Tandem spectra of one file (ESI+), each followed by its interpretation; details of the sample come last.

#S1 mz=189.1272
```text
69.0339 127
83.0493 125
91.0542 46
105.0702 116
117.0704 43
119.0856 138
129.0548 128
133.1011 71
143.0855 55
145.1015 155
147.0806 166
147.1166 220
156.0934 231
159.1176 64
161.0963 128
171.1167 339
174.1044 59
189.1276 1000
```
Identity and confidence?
The ion is C13H17O+. tR 185 s.
Fragment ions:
- 189.1276: C13H17O+ (precursor)
- 174.1044: C12H14O+•
- 171.1167: C13H15+ (H2O lost)
- 161.0963: C11H13O+ (C2H4 lost)
- 159.1176: C12H15+ (CH2O lost)
- 156.0934: C12H12+•
- 147.1166: C11H15+ (C2H2O lost)
- 147.0806: C10H11O+ (C3H6 lost)
- 145.1015: C11H13+ (C2H4O lost)
- 143.0855: C11H11+ (C2H6O lost)
- 133.1011: C10H13+ (C3H4O lost)
- 119.0856: C9H11+ (C4H6O lost)
- 117.0704: C9H9+ (C4H8O lost)
- 105.0702: C8H9+ (C5H8O lost)
- 91.0542: C7H7+ (C6H10O lost)
- 83.0493: C5H7O+
- 69.0339: C4H5O+

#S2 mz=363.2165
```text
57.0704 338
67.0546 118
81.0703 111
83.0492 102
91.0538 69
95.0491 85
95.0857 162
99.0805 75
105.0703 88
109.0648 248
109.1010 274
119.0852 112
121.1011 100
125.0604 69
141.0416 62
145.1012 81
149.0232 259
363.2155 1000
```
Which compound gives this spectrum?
C21H31O5+; most likely C21H30O5 as [M+H]+. No structure assigned. tR 189 s.
Fragment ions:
- 363.2155: C21H31O5+ (precursor)
- 149.0232: C8H5O3+
- 145.1012: C11H13+
- 125.0604: C7H9O2+
- 121.1011: C9H13+
- 119.0852: C9H11+
- 109.1010: C8H13+
- 109.0648: C7H9O+
- 105.0703: C8H9+
- 99.0805: C6H11O+
- 95.0857: C7H11+
- 95.0491: C6H7O+
- 91.0538: C7H7+
- 83.0492: C5H7O+
- 81.0703: C6H9+
- 67.0546: C5H7+
- 57.0704: C4H9+

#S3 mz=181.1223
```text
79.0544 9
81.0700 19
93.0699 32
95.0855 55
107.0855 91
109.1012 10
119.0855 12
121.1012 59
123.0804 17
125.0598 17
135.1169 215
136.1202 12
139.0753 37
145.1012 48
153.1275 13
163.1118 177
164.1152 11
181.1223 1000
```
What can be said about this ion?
[M+H]+, C11H16O2, CC1(C)CCCC2(C)OC(=O)C=C12, Dihydroactinidiolide [level 2] Isomers are not excluded. tR 190 s.
Fragment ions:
- 181.1223: C11H17O2+ (precursor)
- 163.1118: C11H15O+ (H2O lost)
- 153.1275: C10H17O+ (CO lost)
- 145.1012: C11H13+ (2 H2O lost)
- 139.0753: C8H11O2+ (C3H6 lost)
- 135.1169: C10H15+ (CH2O2 lost)
- 125.0598: C7H9O2+ (C4H8 lost)
- 123.0804: C8H11O+ (C3H6O lost)
- 121.1012: C9H13+ (C2H4O2 lost)
- 119.0855: C9H11+ (C2H6O2 lost)
- 109.1012: C8H13+ (C3H4O2 lost)
- 107.0855: C8H11+ (C3H6O2 lost)
- 95.0855: C7H11+ (C4H6O2 lost)
- 93.0699: C7H9+ (C4H8O2 lost)
- 81.0700: C6H9+

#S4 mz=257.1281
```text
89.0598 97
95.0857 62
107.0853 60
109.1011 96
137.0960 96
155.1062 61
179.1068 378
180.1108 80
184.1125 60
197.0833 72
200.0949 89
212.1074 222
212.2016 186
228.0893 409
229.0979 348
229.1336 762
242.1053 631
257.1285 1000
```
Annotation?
The ion is C15H17N2O2+. tR 181 s.
Fragment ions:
- 257.1285: C15H17N2O2+ (precursor)
- 242.1053: C14H14N2O2+•
- 229.1336: C14H17N2O+ (CO lost)
- 229.0979: C13H13N2O2+ (C2H4 lost)
- 228.0893: C13H12N2O2+•
- 212.1074: C14H14NO+ (CH3NO lost)
- 200.0949: C12H12N2O+•
- 184.1125: C13H14N+ (C2H3NO2 lost)
- 179.1068: C11H15O2+ (C4H2N2 lost)
- 137.0960: C9H13O+
- 109.1011: C8H13+
- 107.0853: C8H11+
- 95.0857: C7H11+

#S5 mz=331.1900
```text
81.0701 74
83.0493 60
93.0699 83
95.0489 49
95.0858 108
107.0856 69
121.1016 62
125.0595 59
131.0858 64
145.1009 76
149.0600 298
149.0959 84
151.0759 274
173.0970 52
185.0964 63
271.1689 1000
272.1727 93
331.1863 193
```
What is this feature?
The ion is C20H27O4+. tR 182 s.
Chance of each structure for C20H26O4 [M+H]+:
- CC(=O)OC1CCC2C3CC=C4OC(=O)CCC4(C)C3=CCC12C, p=0.13
- other, p=0.87
Fragment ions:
- 271.1689: C18H23O2+ (C2H4O2 lost)
- 185.0964: C13H13O+
- 173.0970: C12H13O+
- 151.0759: C9H11O2+
- 149.0959: C10H13O+
- 149.0600: C9H9O2+
- 145.1009: C11H13+
- 131.0858: C10H11+
- 125.0595: C7H9O2+
- 121.1016: C9H13+
- 107.0856: C8H11+
- 95.0858: C7H11+
- 95.0489: C6H7O+
- 93.0699: C7H9+
- 83.0493: C5H7O+
- 81.0701: C6H9+

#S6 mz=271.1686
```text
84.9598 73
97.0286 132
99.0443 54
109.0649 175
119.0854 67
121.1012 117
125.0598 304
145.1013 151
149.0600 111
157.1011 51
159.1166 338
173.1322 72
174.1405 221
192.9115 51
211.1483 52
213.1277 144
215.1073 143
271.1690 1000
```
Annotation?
The ion is C18H23O2+. tR 185 s.
Fragment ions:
- 271.1690: C18H23O2+ (precursor)
- 215.1073: C14H15O2+ (C4H8 lost)
- 213.1277: C15H17O+ (C3H6O lost)
- 211.1483: C16H19+ (C2H4O2 lost)
- 174.1405: C13H18+•
- 173.1322: C13H17+ (C5H6O2 lost)
- 159.1166: C12H15+
- 157.1011: C12H13+
- 149.0600: C9H9O2+
- 145.1013: C11H13+
- 125.0598: C7H9O2+
- 121.1012: C9H13+
- 119.0854: C9H11+
- 109.0649: C7H9O+
- 99.0443: C5H7O2+
- 97.0286: C5H5O2+

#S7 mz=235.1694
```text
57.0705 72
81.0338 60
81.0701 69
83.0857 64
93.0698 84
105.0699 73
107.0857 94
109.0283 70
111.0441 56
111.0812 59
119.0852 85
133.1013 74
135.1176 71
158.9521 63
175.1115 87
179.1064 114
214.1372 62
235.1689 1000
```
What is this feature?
The ion is C15H23O2+. tR 190 s.
Fragment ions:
- 235.1689: C15H23O2+ (precursor)
- 179.1064: C11H15O2+ (C4H8 lost)
- 175.1115: C12H15O+ (C3H8O lost)
- 135.1176: C10H15+
- 133.1013: C10H13+
- 119.0852: C9H11+
- 111.0812: C7H11O+
- 111.0441: C6H7O2+
- 109.0283: C6H5O2+
- 107.0857: C8H11+
- 105.0699: C8H9+
- 93.0698: C7H9+
- 83.0857: C6H11+
- 81.0701: C6H9+
- 81.0338: C5H5O+
- 57.0705: C4H9+

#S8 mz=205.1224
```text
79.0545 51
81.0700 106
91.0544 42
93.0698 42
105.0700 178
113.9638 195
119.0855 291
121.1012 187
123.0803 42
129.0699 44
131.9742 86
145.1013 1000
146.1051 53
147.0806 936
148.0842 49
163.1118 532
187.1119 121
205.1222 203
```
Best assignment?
The ion is C13H17O2+. tR 184 s.
Fragment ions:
- 205.1222: C13H17O2+ (precursor)
- 187.1119: C13H15O+ (H2O lost)
- 163.1118: C11H15O+ (C2H2O lost)
- 147.0806: C10H11O+ (C3H6O lost)
- 145.1013: C11H13+ (C2H4O2 lost)
- 129.0699: C10H9+ (C3H8O2 lost)
- 123.0803: C8H11O+ (C5H6O lost)
- 121.1012: C9H13+ (C4H4O2 lost)
- 119.0855: C9H11+ (C4H6O2 lost)
- 105.0700: C8H9+
- 93.0698: C7H9+
- 91.0544: C7H7+
- 81.0700: C6H9+
- 79.0545: C6H7+

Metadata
Source given for the study: environmental samples
Instrument: Q Exactive
Preparation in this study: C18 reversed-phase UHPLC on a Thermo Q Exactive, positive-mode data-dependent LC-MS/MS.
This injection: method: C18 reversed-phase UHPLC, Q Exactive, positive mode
Project: EMP 500 Metabolomics
